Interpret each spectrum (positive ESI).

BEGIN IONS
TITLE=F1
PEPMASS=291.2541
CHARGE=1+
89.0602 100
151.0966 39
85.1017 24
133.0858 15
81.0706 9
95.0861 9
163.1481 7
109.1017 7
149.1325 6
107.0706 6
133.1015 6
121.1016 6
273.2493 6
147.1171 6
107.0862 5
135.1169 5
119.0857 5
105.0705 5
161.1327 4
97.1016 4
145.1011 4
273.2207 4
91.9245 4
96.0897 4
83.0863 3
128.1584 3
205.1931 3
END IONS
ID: C16H35O4+; most likely C16H34O4 as [M+H]+. No structure assigned. Likely class: Organooxygen compounds. Retention time: 6.7 min.
Ranked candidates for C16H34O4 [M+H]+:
30% 2-[2-(2-decoxyethoxy)ethoxy]ethanol, CCCCCCCCCCOCCOCCOCCO
16% 2-[2-[2-(8-methylnonoxy)ethoxy]ethoxy]ethanol, CC(C)CCCCCCCOCCOCCOCCO
6% 2-[2-[2-(7-methylnonoxy)ethoxy]ethoxy]ethanol, CCC(C)CCCCCCOCCOCCOCCO
6% 2-[2-[2-(3-methylnonoxy)ethoxy]ethoxy]ethanol, CCCCCCC(C)CCOCCOCCOCCO
42% other
Peak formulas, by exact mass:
151.0966 C6H15O4+
149.1325 C11H17+
147.1171 C11H15+
135.1169 C10H15+
133.1015 C10H13+
121.1016 C9H13+
119.0857 C9H11+
109.1017 C8H13+
107.0862 C8H11+
107.0706 C4H11O3+
105.0705 C8H9+
97.1016 C7H13+
95.0861 C7H11+
85.1017 C6H13+
81.0706 C6H9+

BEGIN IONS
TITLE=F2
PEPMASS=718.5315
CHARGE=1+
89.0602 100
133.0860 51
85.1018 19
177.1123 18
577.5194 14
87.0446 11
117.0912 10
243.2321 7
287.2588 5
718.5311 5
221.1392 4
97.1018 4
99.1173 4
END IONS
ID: C35H76NO13+; most likely C35H72O13 as [M+NH4]+. No structure assigned. Likely class: Organooxygen compounds. Retention time: 6.7 min.
Ranked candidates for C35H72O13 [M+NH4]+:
48% CCCCCCCCCCCOCCOCCOCCOCCOCCOCCOCCOCCOCCOCCOCCOCCO
52% other
Peak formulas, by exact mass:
718.5311 C35H76NO13+ (precursor)
287.2588 C17H35O3+
243.2321 C15H31O2+
221.1392 C10H21O5+
177.1123 C8H17O4+
133.0860 C6H13O3+
117.0912 C6H13O2+
97.1018 C7H13+
89.0602 C4H9O2+
87.0446 C4H7O2+
85.1018 C6H13+

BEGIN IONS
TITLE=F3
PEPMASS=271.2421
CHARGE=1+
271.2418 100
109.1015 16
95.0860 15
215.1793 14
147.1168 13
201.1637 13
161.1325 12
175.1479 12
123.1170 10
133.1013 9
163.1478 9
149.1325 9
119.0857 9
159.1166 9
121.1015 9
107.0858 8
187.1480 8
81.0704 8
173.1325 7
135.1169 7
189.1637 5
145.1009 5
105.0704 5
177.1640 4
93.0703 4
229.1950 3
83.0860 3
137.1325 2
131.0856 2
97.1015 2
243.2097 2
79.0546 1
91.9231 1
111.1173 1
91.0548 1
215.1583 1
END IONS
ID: Ion formula C20H31+; adduct and structure open. Retention time: 6.8 min.
Peak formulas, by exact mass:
271.2418 C20H31+ (precursor)
243.2097 C18H27+ loss of C2H4
229.1950 C17H25+ loss of C3H6
215.1793 C16H23+ loss of C4H8
201.1637 C15H21+ loss of C5H10
189.1637 C14H21+ loss of C6H10
187.1480 C14H19+ loss of C6H12
177.1640 C13H21+ loss of C7H10
175.1479 C13H19+ loss of C7H12
173.1325 C13H17+ loss of C7H14
163.1478 C12H19+
161.1325 C12H17+
159.1166 C12H15+
149.1325 C11H17+
147.1168 C11H15+
145.1009 C11H13+
137.1325 C10H17+
135.1169 C10H15+
133.1013 C10H13+
131.0856 C10H11+
123.1170 C9H15+
121.1015 C9H13+
119.0857 C9H11+
111.1173 C8H15+
109.1015 C8H13+
107.0858 C8H11+
105.0704 C8H9+
97.1015 C7H13+
95.0860 C7H11+
93.0703 C7H9+
91.0548 C7H7+
83.0860 C6H11+
81.0704 C6H9+
79.0546 C6H7+

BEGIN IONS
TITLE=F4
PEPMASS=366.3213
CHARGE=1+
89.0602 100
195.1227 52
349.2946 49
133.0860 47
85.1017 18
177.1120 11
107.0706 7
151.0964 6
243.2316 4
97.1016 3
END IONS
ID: C19H44NO5+; most likely C19H40O5 as [M+NH4]+. No structure assigned. Likely class: Organooxygen compounds. Retention time: 6.8 min.
Ranked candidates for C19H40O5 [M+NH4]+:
49% 2-[2-[2-(2-undecoxyethoxy)ethoxy]ethoxy]ethanol, CCCCCCCCCCCOCCOCCOCCOCCO
51% other
Peak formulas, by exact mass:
349.2946 C19H41O5+ loss of NH3
195.1227 C8H19O5+
151.0964 C6H15O4+
107.0706 C4H11O3+
85.1017 C6H13+

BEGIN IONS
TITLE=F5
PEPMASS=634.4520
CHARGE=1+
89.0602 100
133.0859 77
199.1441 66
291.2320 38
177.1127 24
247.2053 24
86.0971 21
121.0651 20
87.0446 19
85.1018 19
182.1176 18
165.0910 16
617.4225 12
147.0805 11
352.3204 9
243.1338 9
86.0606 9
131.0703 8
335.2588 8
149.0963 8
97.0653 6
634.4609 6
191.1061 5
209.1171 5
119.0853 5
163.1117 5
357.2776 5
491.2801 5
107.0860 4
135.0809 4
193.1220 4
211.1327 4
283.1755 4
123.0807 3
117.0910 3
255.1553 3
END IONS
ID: Ion formula C33H64NO10+; adduct and structure open. Likely class: Phenol ethers. Retention time: 6.9 min.
Peak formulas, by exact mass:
352.3204 C22H42NO2+
335.2588 C21H35O3+
291.2320 C19H31O2+
247.2053 C17H27O+
209.1171 C12H17O3+
193.1220 C12H17O2+
191.1061 C12H15O2+
182.1176 C10H16NO2+
177.1127 C8H17O4+
165.0910 C10H13O2+
163.1117 C11H15O+
149.0963 C10H13O+
147.0805 C10H11O+
135.0809 C9H11O+
133.0859 C6H13O3+
131.0703 C6H11O3+
121.0651 C8H9O+
119.0853 C9H11+
107.0860 C8H11+
97.0653 C6H9O+
89.0602 C4H9O2+
87.0446 C4H7O2+
85.1018 C6H13+

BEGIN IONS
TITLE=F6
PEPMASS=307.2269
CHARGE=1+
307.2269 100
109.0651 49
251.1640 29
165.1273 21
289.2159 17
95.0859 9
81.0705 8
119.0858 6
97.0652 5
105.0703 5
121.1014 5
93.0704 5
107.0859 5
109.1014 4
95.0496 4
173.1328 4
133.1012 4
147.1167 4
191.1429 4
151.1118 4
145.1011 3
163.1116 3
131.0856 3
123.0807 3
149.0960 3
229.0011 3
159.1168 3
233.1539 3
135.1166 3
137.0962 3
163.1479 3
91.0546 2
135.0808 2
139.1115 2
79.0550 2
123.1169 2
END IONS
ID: Level 3: related to FA 18:3, with +CO (+27.9949 Da). 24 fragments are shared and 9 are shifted. Likely C19H30O3, observed as [M+H]+. Treat the relationship as a lead only. Retention time: 6.9 min.
Peak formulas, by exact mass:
307.2269 C19H31O3+ (precursor)
289.2159 C19H29O2+ loss of H2O
251.1640 C15H23O3+ loss of C4H8
191.1429 C13H19O+
173.1328 C13H17+
165.1273 C11H17O+
163.1479 C12H19+
163.1116 C11H15O+
159.1168 C12H15+
151.1118 C10H15O+
149.0960 C10H13O+
147.1167 C11H15+
145.1011 C11H13+
137.0962 C9H13O+
135.1166 C10H15+
135.0808 C9H11O+
133.1012 C10H13+
131.0856 C10H11+
123.1169 C9H15+
123.0807 C8H11O+
121.1014 C9H13+
119.0858 C9H11+
109.1014 C8H13+
109.0651 C7H9O+
107.0859 C8H11+
105.0703 C8H9+
97.0652 C6H9O+
95.0859 C7H11+
95.0496 C6H7O+
93.0704 C7H9+
91.0546 C7H7+
81.0705 C6H9+
79.0550 C6H7+

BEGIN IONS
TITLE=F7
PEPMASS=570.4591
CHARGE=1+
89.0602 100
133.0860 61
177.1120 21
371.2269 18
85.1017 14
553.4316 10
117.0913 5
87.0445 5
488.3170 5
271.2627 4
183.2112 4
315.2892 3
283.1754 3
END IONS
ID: Level 3: related to the [M+NH4]+ ion of Polidocanol, CCCCCCCCCCCCOCCOCCOCCOCCOCCOCCOCCOCCOCCO, with -CH2O (-30.0106 Da). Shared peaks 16, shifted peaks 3. So [M+NH4]+ of C29H60O9. Treat the relationship as a lead only. Retention time: 7.1 min.
Peak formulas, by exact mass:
553.4316 C29H61O9+ loss of NH3
371.2269 C16H35O9+
283.1754 C12H27O7+
271.2627 C17H35O2+
183.2112 C13H27+
177.1120 C8H17O4+
133.0860 C6H13O3+
117.0913 C6H13O2+
89.0602 C4H9O2+
87.0445 C4H7O2+
85.1017 C6H13+

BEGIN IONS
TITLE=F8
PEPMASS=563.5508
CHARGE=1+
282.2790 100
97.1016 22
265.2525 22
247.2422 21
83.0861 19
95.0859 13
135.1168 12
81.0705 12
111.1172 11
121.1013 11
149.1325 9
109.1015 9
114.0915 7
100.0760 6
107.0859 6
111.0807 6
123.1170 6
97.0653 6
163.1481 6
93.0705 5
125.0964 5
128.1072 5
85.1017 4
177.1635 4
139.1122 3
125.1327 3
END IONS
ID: Ion formula C36H71N2O2+; adduct and structure open. Likely class: Fatty Acyls. Retention time: 7.2 min.
Peak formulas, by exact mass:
282.2790 C18H36NO+
265.2525 C18H33O+
247.2422 C18H31+
163.1481 C12H19+
149.1325 C11H17+
135.1168 C10H15+
128.1072 C7H14NO+
125.0964 C8H13O+
123.1170 C9H15+
121.1013 C9H13+
114.0915 C6H12NO+
111.1172 C8H15+
111.0807 C7H11O+
109.1015 C8H13+
107.0859 C8H11+
100.0760 C5H10NO+
97.1016 C7H13+
97.0653 C6H9O+
95.0859 C7H11+
93.0705 C7H9+
85.1017 C6H13+
83.0861 C6H11+
81.0705 C6H9+

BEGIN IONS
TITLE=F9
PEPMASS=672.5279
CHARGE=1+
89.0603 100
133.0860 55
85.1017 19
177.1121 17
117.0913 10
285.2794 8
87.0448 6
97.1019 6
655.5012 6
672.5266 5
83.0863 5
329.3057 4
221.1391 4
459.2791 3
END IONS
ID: C34H74NO11+; most likely C34H70O11 as [M+NH4]+. No structure assigned. Likely class: Organooxygen compounds. Retention time: 7.2 min.
Ranked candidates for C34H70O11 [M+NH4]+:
50% CCCCCCCCCCCCCCOCCOCCOCCOCCOCCOCCOCCOCCOCCOCCO
50% other
Peak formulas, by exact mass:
672.5266 C34H74NO11+ (precursor)
655.5012 C34H71O11+ loss of NH3
329.3057 C20H41O3+
285.2794 C18H37O2+
177.1121 C8H17O4+
133.0860 C6H13O3+
117.0913 C6H13O2+
97.1019 C7H13+
89.0603 C4H9O2+
87.0448 C4H7O2+
85.1017 C6H13+
83.0863 C6H11+

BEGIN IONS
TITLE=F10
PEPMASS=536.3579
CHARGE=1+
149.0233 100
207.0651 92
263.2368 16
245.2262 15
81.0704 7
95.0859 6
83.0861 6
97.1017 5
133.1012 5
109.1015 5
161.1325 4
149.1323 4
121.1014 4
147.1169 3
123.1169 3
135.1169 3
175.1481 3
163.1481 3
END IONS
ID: C30H50NO7+; most likely C30H46O7 as [M+NH4]+. No structure assigned. Retention time: 7.3 min.
Peak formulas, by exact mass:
263.2368 C18H31O+
245.2262 C18H29+
207.0651 C11H11O4+
161.1325 C12H17+
149.0233 C8H5O3+
133.1012 C10H13+
109.1015 C8H13+
97.1017 C7H13+
95.0859 C7H11+
83.0861 C6H11+
81.0704 C6H9+

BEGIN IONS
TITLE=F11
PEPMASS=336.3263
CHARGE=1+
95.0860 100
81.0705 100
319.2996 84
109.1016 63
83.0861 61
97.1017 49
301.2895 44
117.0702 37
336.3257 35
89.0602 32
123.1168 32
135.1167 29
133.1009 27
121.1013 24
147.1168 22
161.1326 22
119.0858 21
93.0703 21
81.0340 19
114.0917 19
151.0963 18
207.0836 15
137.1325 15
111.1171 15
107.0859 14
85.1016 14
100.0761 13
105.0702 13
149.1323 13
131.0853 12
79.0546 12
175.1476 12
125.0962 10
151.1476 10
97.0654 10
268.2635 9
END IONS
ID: Ion formula C22H42NO+; adduct and structure open. Retention time: 7.3 min.
Peak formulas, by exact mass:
336.3257 C22H42NO+ (precursor)
319.2996 C22H39O+ loss of NH3
301.2895 C22H37+ loss of H2O + NH3
268.2635 C17H34NO+ loss of C5H8
175.1476 C13H19+
161.1326 C12H17+
151.1476 C11H19+
149.1323 C11H17+
147.1168 C11H15+
137.1325 C10H17+
135.1167 C10H15+
133.1009 C10H13+
131.0853 C10H11+
125.0962 C8H13O+
123.1168 C9H15+
121.1013 C9H13+
119.0858 C9H11+
117.0702 C9H9+
114.0917 C6H12NO+
111.1171 C8H15+
109.1016 C8H13+
107.0859 C8H11+
105.0702 C8H9+
100.0761 C5H10NO+
97.1017 C7H13+
97.0654 C6H9O+
95.0860 C7H11+
93.0703 C7H9+
85.1016 C6H13+
83.0861 C6H11+
81.0705 C6H9+
81.0340 C5H5O+
79.0546 C6H7+

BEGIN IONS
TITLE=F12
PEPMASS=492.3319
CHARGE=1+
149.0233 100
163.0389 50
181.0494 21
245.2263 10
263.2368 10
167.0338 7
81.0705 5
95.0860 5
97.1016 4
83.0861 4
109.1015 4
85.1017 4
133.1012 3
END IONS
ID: C28H46NO6+; most likely C28H42O6 as [M+NH4]+. No structure assigned. Retention time: 7.4 min.
Peak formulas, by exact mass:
263.2368 C18H31O+
245.2263 C18H29+
181.0494 C9H9O4+
167.0338 C8H7O4+
163.0389 C9H7O3+
149.0233 C8H5O3+
97.1016 C7H13+
95.0860 C7H11+
81.0705 C6H9+

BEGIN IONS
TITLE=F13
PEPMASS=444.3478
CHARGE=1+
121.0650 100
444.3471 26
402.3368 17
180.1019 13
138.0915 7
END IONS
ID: Ion formula C28H46NO3+; adduct and structure open. Retention time: 7.7 min.
Peak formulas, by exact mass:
444.3471 C28H46NO3+ (precursor)
402.3368 C26H44NO2+ loss of C2H2O
180.1019 C10H14NO2+
138.0915 C8H12NO+
121.0650 C8H9O+

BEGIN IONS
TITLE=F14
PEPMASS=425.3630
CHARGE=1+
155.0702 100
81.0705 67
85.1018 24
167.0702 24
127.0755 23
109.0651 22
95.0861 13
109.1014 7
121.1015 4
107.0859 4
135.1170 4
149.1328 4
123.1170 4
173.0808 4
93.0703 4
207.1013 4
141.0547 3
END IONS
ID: Ion formula C26H49O4+; adduct and structure open. Likely class: Fatty Acyls. Retention time: 7.7 min.
Peak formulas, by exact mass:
167.0702 C9H11O3+
155.0702 C8H11O3+
149.1328 C11H17+
135.1170 C10H15+
127.0755 C7H11O2+
123.1170 C9H15+
121.1015 C9H13+
109.1014 C8H13+
109.0651 C7H9O+
107.0859 C8H11+
95.0861 C7H11+
85.1018 C6H13+
81.0705 C6H9+

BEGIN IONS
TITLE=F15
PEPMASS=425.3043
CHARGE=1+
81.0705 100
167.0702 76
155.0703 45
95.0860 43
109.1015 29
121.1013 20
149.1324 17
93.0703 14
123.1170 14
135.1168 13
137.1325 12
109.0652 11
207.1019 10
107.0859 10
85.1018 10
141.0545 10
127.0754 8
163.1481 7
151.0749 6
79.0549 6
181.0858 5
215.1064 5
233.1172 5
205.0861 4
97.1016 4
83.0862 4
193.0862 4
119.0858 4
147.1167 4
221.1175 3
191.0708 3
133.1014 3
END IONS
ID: Ion formula C28H41O3+; adduct and structure open. Likely class: Prenol lipids. Retention time: 7.8 min.
Ranked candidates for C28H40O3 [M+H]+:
26% COC1=CC(=O)C(C)=C(CC=C(C)CCC=C(C)CCC=C(C)CCC=C(C)C)C1=O
74% other
Peak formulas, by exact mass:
233.1172 C14H17O3+
215.1064 C14H15O2+
207.1019 C12H15O3+
205.0861 C12H13O3+
181.0858 C10H13O3+
167.0702 C9H11O3+
163.1481 C12H19+
155.0703 C8H11O3+
151.0749 C9H11O2+
149.1324 C11H17+
141.0545 C7H9O3+
137.1325 C10H17+
135.1168 C10H15+
127.0754 C7H11O2+
123.1170 C9H15+
121.1013 C9H13+
109.1015 C8H13+
109.0652 C7H9O+
107.0859 C8H11+
97.1016 C7H13+
95.0860 C7H11+
93.0703 C7H9+
85.1018 C6H13+
81.0705 C6H9+
79.0549 C6H7+

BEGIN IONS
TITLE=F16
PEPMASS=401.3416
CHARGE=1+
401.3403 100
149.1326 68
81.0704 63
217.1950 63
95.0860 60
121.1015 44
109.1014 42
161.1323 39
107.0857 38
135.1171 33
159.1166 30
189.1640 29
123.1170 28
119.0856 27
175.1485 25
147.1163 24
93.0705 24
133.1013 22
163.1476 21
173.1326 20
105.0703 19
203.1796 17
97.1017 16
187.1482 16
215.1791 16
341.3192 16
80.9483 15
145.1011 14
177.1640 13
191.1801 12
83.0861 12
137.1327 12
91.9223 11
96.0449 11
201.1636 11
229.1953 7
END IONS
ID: Ion formula C27H45O2+; adduct and structure open. Likely class: Steroids and steroid derivatives. Retention time: 8.0 min.
Peak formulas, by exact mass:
401.3403 C27H45O2+ (precursor)
341.3192 C25H41+ loss of C2H4O2
229.1953 C17H25+
217.1950 C16H25+
215.1791 C16H23+
203.1796 C15H23+
201.1636 C15H21+
191.1801 C14H23+
189.1640 C14H21+
187.1482 C14H19+
177.1640 C13H21+
175.1485 C13H19+
173.1326 C13H17+
163.1476 C12H19+
161.1323 C12H17+
159.1166 C12H15+
149.1326 C11H17+
147.1163 C11H15+
145.1011 C11H13+
137.1327 C10H17+
135.1171 C10H15+
133.1013 C10H13+
123.1170 C9H15+
121.1015 C9H13+
119.0856 C9H11+
109.1014 C8H13+
107.0857 C8H11+
105.0703 C8H9+
97.1017 C7H13+
95.0860 C7H11+
93.0705 C7H9+
83.0861 C6H11+
81.0704 C6H9+

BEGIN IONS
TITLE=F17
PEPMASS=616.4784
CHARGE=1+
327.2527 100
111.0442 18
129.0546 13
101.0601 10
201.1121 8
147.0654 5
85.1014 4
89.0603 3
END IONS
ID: C34H66NO8+; most likely C34H62O8 as [M+NH4]+. No structure assigned. Likely class: Fatty Acyls. Retention time: 8.5 min.
Peak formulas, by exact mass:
327.2527 C19H35O4+
201.1121 C10H17O4+
147.0654 C6H11O4+
129.0546 C6H9O3+
111.0442 C6H7O2+
101.0601 C5H9O2+
85.1014 C6H13+

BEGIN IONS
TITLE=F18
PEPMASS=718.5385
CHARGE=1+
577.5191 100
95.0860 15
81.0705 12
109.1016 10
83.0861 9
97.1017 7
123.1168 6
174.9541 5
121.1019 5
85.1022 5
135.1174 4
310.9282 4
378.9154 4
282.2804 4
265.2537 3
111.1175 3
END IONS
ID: phosphatidylethanolamine; PE 34:1; C39H76NO8P; [M+H]+. Retention time: 8.9 min.
Peak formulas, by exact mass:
577.5191 C37H69O4+
135.1174 C10H15+
123.1168 C9H15+
121.1019 C9H13+
109.1016 C8H13+
97.1017 C7H13+
95.0860 C7H11+
83.0861 C6H11+
81.0705 C6H9+

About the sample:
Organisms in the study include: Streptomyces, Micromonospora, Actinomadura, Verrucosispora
Acquired on: Q Exactive
Sample: medium: medium A1; material: bacterial culture crude extract; time: 7 days; strain: PTE-027; extract: ethyl acetate; method: Q Exactive, C18, positive mode
Dataset: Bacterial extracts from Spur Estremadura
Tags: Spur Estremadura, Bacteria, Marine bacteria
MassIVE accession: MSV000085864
